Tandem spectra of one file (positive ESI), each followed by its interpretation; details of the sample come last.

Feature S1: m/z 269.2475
strong (>30%): 69.070 [C5H9+] 95.086 [C7H11+] 269.247 [C17H33O2+ precursor]
medium (5-30%): 55.055 [C4H7+] 57.070 [C4H9+] 67.055 [C5H7+] 71.087 [C5H11+] 81.071 [C6H9+] 83.086 [C6H11+] 85.066 [C5H9O+] 93.071 [C7H9+] 97.102 [C7H13+] 109.103 [C8H13+] 111.118 [C8H15+] 121.103 [C9H13+] 123.117 [C9H15+] 149.135 233.230
-> Composition C17H33O2+; not identified further. Retention 4.6 min.

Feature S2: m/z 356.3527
strong (>30%): 69.070 [C5H9+] 83.086 [C6H11+] 97.101 [C7H13+] 321.315 [C22H41O+ (H2O + NH3 lost)] 338.341 [C22H44NO+ (H2O lost)] 339.345
medium (5-30%): 57.070 [C4H9+] 71.086 [C5H11+] 81.070 [C6H9+] 85.101 [C6H13+] 95.086 [C7H11+] 100.076 [C5H10NO+] 109.101 [C8H13+] 111.117 [C8H15+] 121.101 [C9H13+] 135.117 [C10H15+] 149.132 [C11H17+] 303.304 [C22H39+ (2 H2O + NH3 lost)]
-> C22H46NO2+; most likely C22H45NO2 as [M+H]+. No structure assigned. Retention 5.1 min.

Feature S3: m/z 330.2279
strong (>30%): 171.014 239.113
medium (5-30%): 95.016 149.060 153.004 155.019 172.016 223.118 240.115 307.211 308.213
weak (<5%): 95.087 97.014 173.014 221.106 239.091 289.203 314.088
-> No annotation. Retention 4.2 min.

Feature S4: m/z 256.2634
strong (>30%): 256.263 [C16H34NO+ precursor]
medium (5-30%): 88.076 [C4H10NO+] 102.091 [C5H12NO+]
weak (<5%): 55.055 [C4H7+] 57.070 [C4H9+] 69.070 [C5H9+] 71.086 [C5H11+] 74.060 [C3H8NO+] 81.071 [C6H9+] 83.086 [C6H11+] 85.101 [C6H13+] 89.080 95.086 [C7H11+] 97.102 [C7H13+] 100.077 [C5H10NO+] 109.102 [C8H13+] 116.107 [C6H14NO+] 172.172
-> Palmitamide, C16H33NO, [M+H]+, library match (level 2). SMILES CCCCCCCCCCCCCCCC(N)=O Shorthand FA 16:0 amide. Chain isomers are possible. Retention 5.0 min.

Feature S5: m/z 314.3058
strong (>30%): 297.279 [C19H37O2+ (NH3 lost)] 298.282
medium (5-30%): 57.034 [C3H5O+] 57.071 [C4H9+] 67.055 [C5H7+] 69.070 [C5H9+] 81.070 [C6H9+] 85.065 [C5H9O+] 95.086 [C7H11+] 97.102 [C7H13+] 109.102 [C8H13+] 121.103 [C9H13+] 123.118 [C9H15+]
weak (<5%): 71.086 83.086 [C6H11+] 107.086 135.118 297.230
-> Composition C19H40NO2+; not identified further. Retention 5.3 min.

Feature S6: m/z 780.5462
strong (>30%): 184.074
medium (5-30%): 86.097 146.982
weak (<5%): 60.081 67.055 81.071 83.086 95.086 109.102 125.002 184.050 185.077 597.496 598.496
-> Unassigned. Retention 4.3 min.

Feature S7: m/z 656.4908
strong (>30%): 57.034 [C3H5O+] 59.050 [C3H7O+] 157.123 [C9H17O2+]
medium (5-30%): 87.044 [C4H7O2+] 99.081 [C6H11O+] 115.076 [C6H11O2+] 117.093 [C6H13O2+]
weak (<5%): 57.071 58.038 81.070 101.097 [C6H13O+] 215.167 361.847 469.170
-> C33H70NO11+; most likely C33H66O11 as [M+NH4]+. No structure assigned. Class: Organooxygen compounds. Retention 4.0 min.
Structure candidates for C33H66O11 [M+NH4]+, most likely first: C=CCOCC(C)OCC(C)OCC(C)OCC(C)OCC(C)OCC(C)OCC(C)OCC(C)OCC(C)OCC(C)O (in silico): 10%; C=CCOC(C)COC(C)COC(C)COC(C)COC(C)COC(C)COC(C)COC(C)COC(C)COC(C)CO (in silico): 8%; CCC(C)(C)C(=O)OCC(C)OCC(C)OCC(C)OCC(C)OCC(C)OCC(C)OCC(C)OCC(C)OCC(C)O: 3%; C=CCOCCCOCCCOCCCOCCCOCCCOCCCOCCCOCCCOCCCOCC(C)O: 3%; something else: 76%

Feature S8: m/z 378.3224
strong (>30%): 57.070 [C4H9+] 71.086 [C5H11+] 73.029 [C3H5O2+] 151.097 [C6H15O4+]
medium (5-30%): 85.101 [C6H13+] 89.060 129.020 133.088 179.091 [C7H15O5+] 184.076
weak (<5%): 69.071 81.071 86.105 152.101 161.083 185.082 189.008 333.306
-> C20H44NO5+; most likely C20H40O5 as [M+NH4]+. No structure assigned. Retention 5.4 min.
Structure candidates for C20H40O5 [M+NH4]+, most likely first: CCCCCCCCCCCCCOCCOCCOCCOC=O (in silico): 17%; something else: 83%

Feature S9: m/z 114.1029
strong (>30%): 83.061 [C4H7N2+ (CH5N lost)]
medium (5-30%): 54.034 [C3H4N+ (C2H8N2 lost)] 56.050 [C3H6N+ (C2H6N2 lost)] 70.065 [C4H8N+ (CH4N2 lost)] 71.061 [C3H7N2+ (C2H5N lost)] 72.081 [C4H10N+ (CH2N2 lost)] 73.076 [C3H9N2+ (C2H3N lost)] 84.064 96.081 97.076 [C5H9N2+ (NH3 lost)] 114.103 [C5H12N3+ precursor]
weak (<5%): 55.055 60.045 72.045 72.069 74.060 86.060 95.060
-> C5H12N3+; most likely C5H11N3 as [M+H]+. No structure assigned. Retention 5.9 min.

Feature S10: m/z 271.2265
strong (>30%): 57.070 [C4H9+] 69.071 [C5H9+] 81.071 [C6H9+] 83.086 [C6H11+] 95.087 [C7H11+] 109.102 [C8H13+] 127.114 [C8H15O+]
medium (5-30%): 62.061 84.961 97.102 [C7H13+] 121.102 [C9H13+] 123.118 [C9H15+] 135.119 [C10H15+] 192.915 217.198 235.208 [C16H27O+ (2 H2O lost)] 254.251 255.213
-> Composition C16H31O3+; not identified further. Retention 4.0 min.

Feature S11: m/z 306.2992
strong (>30%): 57.070 [C4H9+] 71.086 [C5H11+] 85.101 [C6H13+] 89.060 107.070 [C4H11O3+]
medium (5-30%): 108.075 149.025 171.014 239.117
weak (<5%): 72.090 83.086 90.064 90.977 99.118 113.133 279.194 289.279 299.163
-> C17H40NO3+; most likely C17H36O3 as [M+NH4]+. No structure assigned. Retention 4.8 min.
Structure candidates for C17H36O3 [M+NH4]+, most likely first: 2-(2-tridecoxyethoxy)ethanol, CCCCCCCCCCCCCOCCOCCO: 16%; something else: 84%

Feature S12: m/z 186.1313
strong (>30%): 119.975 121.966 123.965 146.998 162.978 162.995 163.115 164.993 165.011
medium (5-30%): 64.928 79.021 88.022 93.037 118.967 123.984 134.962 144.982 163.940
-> Not annotated. Retention 5.3 min.

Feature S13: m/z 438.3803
strong (>30%): 57.070 [C4H9+] 71.086 [C5H11+] 85.101 [C6H13+] 89.060 133.088 239.149 [C10H23O6+]
medium (5-30%): 87.044 [C4H7O2+] 140.070 151.098 [C6H15O4+] 177.115 421.352 [C23H49O6+ (NH3 lost)] 422.365
weak (<5%): 69.071 90.064 103.040 134.091 195.125 240.155
-> C23H52NO6+; most likely C23H48O6 as [M+NH4]+. No structure assigned. Retention 4.5 min.
Structure candidates for C23H48O6 [M+NH4]+, most likely first: 2-[2-[2-[2-(2-tridecoxyethoxy)ethoxy]ethoxy]ethoxy]ethanol, CCCCCCCCCCCCCOCCOCCOCCOCCOCCO: 30%; something else: 70%

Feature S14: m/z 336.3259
strong (>30%): 55.055 [C4H7+] 57.070 [C4H9+] 67.055 [C5H7+] 69.070 [C5H9+] 81.070 [C6H9+] 83.086 [C6H11+] 95.086 [C7H11+] 97.101 [C7H13+] 109.101 [C8H13+] 121.103 [C9H13+] 123.117 [C9H15+] 184.074 301.288 [C22H37+ (H2O + NH3 lost)] 319.299 [C22H39O+ (NH3 lost)]
medium (5-30%): 71.086 [C5H11+] 133.102 [C10H13+] 135.117 [C10H15+] 147.118 [C11H15+]
-> Formula C22H41NO ([M+H]+), rings plus double bonds: 3. No structure assigned. Retention 4.7 min.

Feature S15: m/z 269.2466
strong (>30%): 69.070 [C5H9+] 83.086 [C6H11+] 95.086 [C7H11+] 109.101 [C8H13+] 123.117 [C9H15+] 137.133 [C10H17+]
medium (5-30%): 57.070 [C4H9+] 81.070 [C6H9+] 97.101 [C7H13+] 107.087 [C8H11+] 111.117 [C8H15+] 121.103 [C9H13+] 127.112 [C8H15O+] 135.117 [C10H15+] 149.133 163.148 191.180 [C14H23+ (C3H10O2 lost)] 233.230
-> C17H33O2+; most likely C17H32O2 as [M+H]+. No structure assigned. Retention 4.1 min.
Structure candidates for C17H32O2 [M+H]+, most likely first: CC(O)CC1C(C)(O)CCC2C(C)(C)CCCC21C: 16%; something else: 84%

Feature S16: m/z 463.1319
strong (>30%): 91.057 [C4H11S+] 223.064 225.043 299.061 300.061
medium (5-30%): 73.048 149.047 167.056 224.069 226.048 227.026 281.053 285.015 297.087 301.065 355.069 447.355
weak (<5%): 286.013
-> Composition C23H22F3N2O3S+; not identified further. Retention 4.8 min.

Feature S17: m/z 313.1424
strong (>30%): 91.054 [C7H7+] 149.024 [C8H5O3+]
medium (5-30%): 92.057 150.029
weak (<5%): 57.071 69.071 71.086 81.071 84.960 95.017 95.050 [C6H7O+] 192.913 210.924 221.193 248.903 266.914 279.236 297.246
-> [M+H]+ of C19H20O4: Benzyl butyl phthalate, CCCCOC(=O)c1ccccc1C(=O)OCc1ccccc1, or an isomer much like it. Retention 4.2 min.
Structure candidates for C19H20O4 [M+H]+, most likely first: Benzyl butyl phthalate, CCCCOC(=O)c1ccccc1C(=O)OCc1ccccc1: 92%; something else: 8%

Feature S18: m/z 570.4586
strong (>30%): 89.060 [C4H9O2+] 133.086 [C6H13O3+]
medium (5-30%): 57.070 [C4H9+] 71.086 [C5H11+] 85.101 [C6H13+] 87.045 [C4H7O2+] 134.091 177.112 [C8H17O4+] 371.228 [C16H35O9+]
weak (<5%): 73.066 90.064 99.117 117.092 131.072 283.178 327.206 447.355 553.441
-> C29H64NO9+; most likely C29H60O9 as [M+NH4]+. No structure assigned. Retention 4.7 min.
Structure candidates for C29H60O9 [M+NH4]+, most likely first: CCCCCCCCCCCC(C)OCCOCCOCCOCCOCCOCCOCCOCCO: 26%; CCCCCCCCCCCCCOCCOCCOCCOCCOCCOCCOCCOCCO: 14%; CCCCCCCCCCC(CC)OCCOCCOCCOCCOCCOCCOCCOCCO (in silico): 4%; CCCCCCC(CCCCCC)OCCOCCOCCOCCOCCOCCOCCOCCO (in silico): 3%; something else: 53%

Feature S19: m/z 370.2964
strong (>30%): 71.086 [C5H11+] 89.061 91.058 95.086 [C7H11+] 121.065 [C8H9O+] 165.093 227.128 [C12H19O4+]
medium (5-30%): 57.071 [C4H9+] 73.047 81.070 [C6H9+] 85.102 [C6H13+] 95.017 133.088 165.079 228.133 285.015 335.297 355.076
-> C21H40NO4+; most likely C21H36O4 as [M+NH4]+. No structure assigned. Retention 4.4 min.
Structure candidates for C21H36O4 [M+NH4]+, most likely first: CCCCCCC(C)(C)c1ccc(OCCOCCOCCO)cc1: 30%; something else: 70%

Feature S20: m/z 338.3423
strong (>30%): 57.070 [C4H9+] 69.070 [C5H9+] 71.086 [C5H11+] 81.070 [C6H9+] 83.086 [C6H11+] 95.086 [C7H11+] 97.101 [C7H13+] 109.101 [C8H13+] 111.117 [C8H15+] 121.101 [C9H13+] 135.117 [C10H15+] 303.304 [C22H39+ (H2O + NH3 lost)] 321.314 [C22H41O+ (NH3 lost)] 338.341 [C22H44NO+ precursor]
medium (5-30%): 111.081 [C7H11O+] 114.092 [C6H12NO+] 123.117 [C9H15+] 149.133 [C11H17+]
-> Composition C22H44NO+; not identified further. Class: Fatty Acyls. Retention 5.0 min.

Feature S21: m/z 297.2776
strong (>30%): 95.086 [C7H11+] 297.278 [C19H37O2+ precursor]
medium (5-30%): 55.055 [C4H7+] 57.034 [C3H5O+] 57.070 [C4H9+] 67.055 [C5H7+] 69.070 [C5H9+] 71.086 [C5H11+] 81.070 [C6H9+] 83.086 [C6H11+] 85.065 [C5H9O+] 97.101 [C7H13+] 107.086 [C8H11+] 109.101 [C8H13+] 111.118 [C8H15+] 121.102 [C9H13+] 123.117 [C9H15+] 137.134 [C10H17+]
-> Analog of FA 22:1; mass difference -42.0470, -C3H6. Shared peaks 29, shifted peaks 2. Likely C19H36O2, observed as [M+H]+. Reads as C3H6 fewer (shorter chain). Retention 5.2 min.

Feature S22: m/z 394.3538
strong (>30%): 57.070 [C4H9+] 71.086 [C5H11+] 89.060 133.086 195.123 [C8H19O5+]
medium (5-30%): 85.101 [C6H13+] 107.071 [C4H11O3+] 134.089 151.097 [C6H15O4+] 177.113 184.074 196.127 264.269 [C18H34N+] 377.327 [C21H45O5+ (NH3 lost)]
weak (<5%): 85.066 90.064 99.118 378.336
-> C21H48NO5+; most likely C21H44O5 as [M+NH4]+. No structure assigned. Retention 4.7 min.
Structure candidates for C21H44O5 [M+NH4]+, most likely first: 2-[2-[2-(2-tridecoxyethoxy)ethoxy]ethoxy]ethanol, CCCCCCCCCCCCCOCCOCCOCCOCCO: 30%; 2-[2-[2-[2-(11-methyldodecoxy)ethoxy]ethoxy]ethoxy]ethanol, CC(C)CCCCCCCCCCOCCOCCOCCOCCO: 5%; something else: 65%

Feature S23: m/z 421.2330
strong (>30%): 146.982 [C2H5NaO4P+] 321.143 [C12H27NaO6P+] 421.233 [C18H39NaO7P+ precursor]
medium (5-30%): 203.045 221.055 [C6H15NaO5P+] 322.147
weak (<5%): 81.952 86.097 111.890 141.090 147.987 149.024 222.060 321.108 [C11H23NaO7P+] 382.939
-> C18H39NaO7P+; most likely C18H39O7P as [M+Na]+. No structure assigned. Class: Organic phosphoric acids and derivatives. Retention 4.0 min.
Structure candidates for C18H39O7P [M+Na]+, most likely first: Tri(butoxyethyl)phosphate, CCCCOCCOP(=O)(OCCOCCCC)OCCOCCCC: 17%; something else: 83%

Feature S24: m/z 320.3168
strong (>30%): 57.070 [C4H9+] 71.086 [C5H11+] 89.060 107.070 [C4H11O3+]
medium (5-30%): 85.101 [C6H13+] 299.065 303.295
weak (<5%): 69.071 95.086 108.074 117.924 151.097 160.203 170.983
-> C18H42NO3+; most likely C18H38O3 as [M+NH4]+. No structure assigned. Retention 5.4 min.
Structure candidates for C18H38O3 [M+NH4]+, most likely first: 2-(2-tetradecoxyethoxy)ethanol, CCCCCCCCCCCCCCOCCOCCO: 50%; something else: 50%

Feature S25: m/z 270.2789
strong (>30%): 158.154 [C9H20NO+] 270.279 [C17H36NO+ precursor]
medium (5-30%): 57.070 [C4H9+] 71.086 [C5H11+]
weak (<5%): 69.071 72.090 81.070 83.086 95.086 [C7H11+] 97.102 109.102 159.158 202.772 207.974 253.197 254.200 254.250
-> C17H36NO+; most likely C17H35NO as [M+H]+. No structure assigned. Retention 5.2 min.
Structure candidates for C17H35NO [M+H]+, most likely first: N,N-bis(2-ethylhexyl)formamide, CCCCC(CC)CN(C=O)CC(CC)CCCC: 28%; N,N-dioctylformamide, CCCCCCCCN(C=O)CCCCCCCC: 6%; N-octylnonanamide, CCCCCCCCNC(=O)CCCCCCCC: 4%; something else: 62%

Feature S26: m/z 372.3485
strong (>30%): 57.070 [C4H9+] 69.070 [C5H9+] 71.086 [C5H11+] 81.070 [C6H9+] 83.086 [C6H11+] 95.086 [C7H11+] 97.101 [C7H13+] 109.101 [C8H13+] 111.117 [C8H15+] 283.263 [C18H35O2+ (C4H11NO lost)] 319.299 [C22H39O+ (2 H2O + NH3 lost)]
medium (5-30%): 55.055 [C4H7+] 67.055 [C5H7+] 85.102 [C6H13+] 91.058 133.103 [C10H13+] 175.151 336.325 [C22H42NO+ (2 H2O lost)]
-> Composition C22H46NO3+; not identified further. Retention 3.9 min.

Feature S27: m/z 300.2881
strong (>30%): 283.263 [C18H35O2+ (NH3 lost)]
medium (5-30%): 55.055 57.070 67.055 [C5H7+] 69.070 [C5H9+] 81.070 [C6H9+] 83.086 [C6H11+] 85.066 [C5H9O+] 95.086 [C7H11+] 97.101 [C7H13+] 107.087 [C8H11+] 109.101 [C8H13+] 121.103 [C9H13+] 123.117 [C9H15+] 135.119 137.134 [C10H17+] 284.267
weak (<5%): 71.087 [C5H11+]
-> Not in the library, but it fragments like Heptadecanoyl Ethanolamide (CCCCCCCCCCCCCCCCC(=O)NCCO) offset by -14.0157 = -CH2. 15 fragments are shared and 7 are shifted. So [M+H]+ of C18H37NO2. Treat the relationship as a lead only. Retention 4.9 min.

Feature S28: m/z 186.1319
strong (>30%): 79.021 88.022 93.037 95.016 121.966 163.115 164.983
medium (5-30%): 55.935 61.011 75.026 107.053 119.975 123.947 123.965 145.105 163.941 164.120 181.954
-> Not annotated. Retention 4.0 min.

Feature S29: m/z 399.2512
strong (>30%): 57.070 [C4H9+ (*CCCC)] 83.086 [C6H11+] 101.096 [C6H13O+ (*CCOCCCC)] 199.073 299.161 [C12H28O6P+ (*OP(=O)(OCCOCCCC)OCCOCCCC)]
medium (5-30%): 55.055 [C4H7+] 59.050 [C3H7O+] 98.984 [H4O4P+] 125.000 [C2H6O4P+] 143.011 [C2H8O5P+] 200.077 300.164 399.250 [C18H40O7P+ precursor]
weak (<5%): 58.074 84.089 102.100 225.089 243.098
-> [M+H]+ of C18H39O7P: Tri(butoxyethyl)phosphate, CCCCOCCOP(=O)(OCCOCCCC)OCCOCCCC. Class: Organic phosphoric acids and derivatives. Retention 4.0 min.
Structure candidates for C18H39O7P [M+H]+, most likely first: Tri(butoxyethyl)phosphate, CCCCOCCOP(=O)(OCCOCCCC)OCCOCCCC: 97%; something else: 3%

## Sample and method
Mass spectrometer: Q-Exactive
Study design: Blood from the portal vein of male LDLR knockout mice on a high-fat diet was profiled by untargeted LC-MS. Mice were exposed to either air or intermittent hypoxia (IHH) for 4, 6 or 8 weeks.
Run type: blank
Method: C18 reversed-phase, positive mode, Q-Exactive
Dataset: Mouse Blood Metabolites
